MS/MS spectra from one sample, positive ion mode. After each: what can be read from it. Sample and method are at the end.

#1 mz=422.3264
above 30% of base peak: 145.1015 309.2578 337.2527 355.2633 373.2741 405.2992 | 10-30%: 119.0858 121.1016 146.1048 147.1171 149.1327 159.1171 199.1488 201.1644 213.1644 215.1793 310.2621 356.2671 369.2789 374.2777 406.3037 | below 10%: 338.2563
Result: Ion formula C25H44NO4+; adduct and structure open. Estimated probability 1.00. tR 329 s.
Fragment ions: 373.2741 C24H37O3+; 369.2789 C25H37O2+; 355.2633 C24H35O2+; 337.2527 C24H33O+; 309.2578 C23H33+; 215.1793 C16H23+; 213.1644 C16H21+; 201.1644 C15H21+; 199.1488 C15H19+; 159.1171 C12H15+; 149.1327 C11H17+; 147.1171 C11H15+; 145.1015 C11H13+; 121.1016 C9H13+; 119.0858 C9H11+

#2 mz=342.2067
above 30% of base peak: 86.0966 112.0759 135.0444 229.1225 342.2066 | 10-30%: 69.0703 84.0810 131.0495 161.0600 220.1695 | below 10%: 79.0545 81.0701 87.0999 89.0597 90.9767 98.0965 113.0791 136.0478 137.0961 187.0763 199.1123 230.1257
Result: [M+H]+ of Pipernonaline (C21H27NO3); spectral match. O=C(C=CCCCCC=Cc1ccc2c(c1)OCO2)N1CCCCC1. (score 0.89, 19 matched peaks). tR 330 s.
Fragment ions: 342.2066 C21H28NO3+ (precursor); 229.1225 C15H17O2+; 220.1695 C14H22NO+; 199.1123 C14H15O+; 187.0763 C12H11O2+; 161.0600 C10H9O2+; 135.0444 C8H7O2+; 131.0495 C9H7O+; 112.0759 C6H10NO+; 98.0965 C6H12N+; 86.0966 C5H12N+; 84.0810 C5H10N+ tetrahydropyridinium (piperidine type); 81.0701 C6H9+; 79.0545 C6H7+; 69.0703 C5H9+

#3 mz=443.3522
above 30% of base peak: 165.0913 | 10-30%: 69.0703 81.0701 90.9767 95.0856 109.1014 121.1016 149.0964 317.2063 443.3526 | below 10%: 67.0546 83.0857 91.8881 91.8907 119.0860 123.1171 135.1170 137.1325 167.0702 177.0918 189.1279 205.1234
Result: Ion formula C29H47O3+; adduct and structure open. Estimated probability 1.00. tR 327 s.
Fragment ions: 443.3526 C29H47O3+ (precursor); 205.1234 C13H17O2+; 189.1279 C13H17O+; 177.0918 C11H13O2+; 167.0702 C9H11O3+; 165.0913 C10H13O2+; 149.0964 C10H13O+; 137.1325 C10H17+; 135.1170 C10H15+; 123.1171 C9H15+; 121.1016 C9H13+; 119.0860 C9H11+; 109.1014 C8H13+; 95.0856 C7H11+; 83.0857 C6H11+; 81.0701 C6H9+; 69.0703 C5H9+; 67.0546 C5H7+
Chance of each structure: CC(C)=CCCC(C)=CCCC(C)=CCCC(C)(O)CCc1c(C)c(O)c(C)c(C)c1O as [M+H]+, p=0.10; 13'-carboxy-alpha-tocopherol, Cc1c(C)c2c(c(C)c1O)CCC(C)(CCCC(C)CCCC(C)CCCC(C)C(=O)O)O2 as [M+H-H2O]+, p=0.04; CC(C)=CCCC(C)=CCCC(C)=CCCC(C)(O)CCc1c(C)c(C)c(C)c(O)c1O as [M+H]+, p=0.04; CC(C)=CCCC(C)=CCCC(C)=CCCC(C)(O)CCc1c(C)c(C)c(O)c(O)c1C as [M+H]+, p=0.04; not listed, p=0.78

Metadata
Organism or sample type: Homo sapiens
Instrument: Q Exactive
Preparation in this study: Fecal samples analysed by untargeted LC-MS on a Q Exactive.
Clinical group: inflammatory bowel disease
Material: feces
Title: IBD Stool Samples Metabolomics
Repository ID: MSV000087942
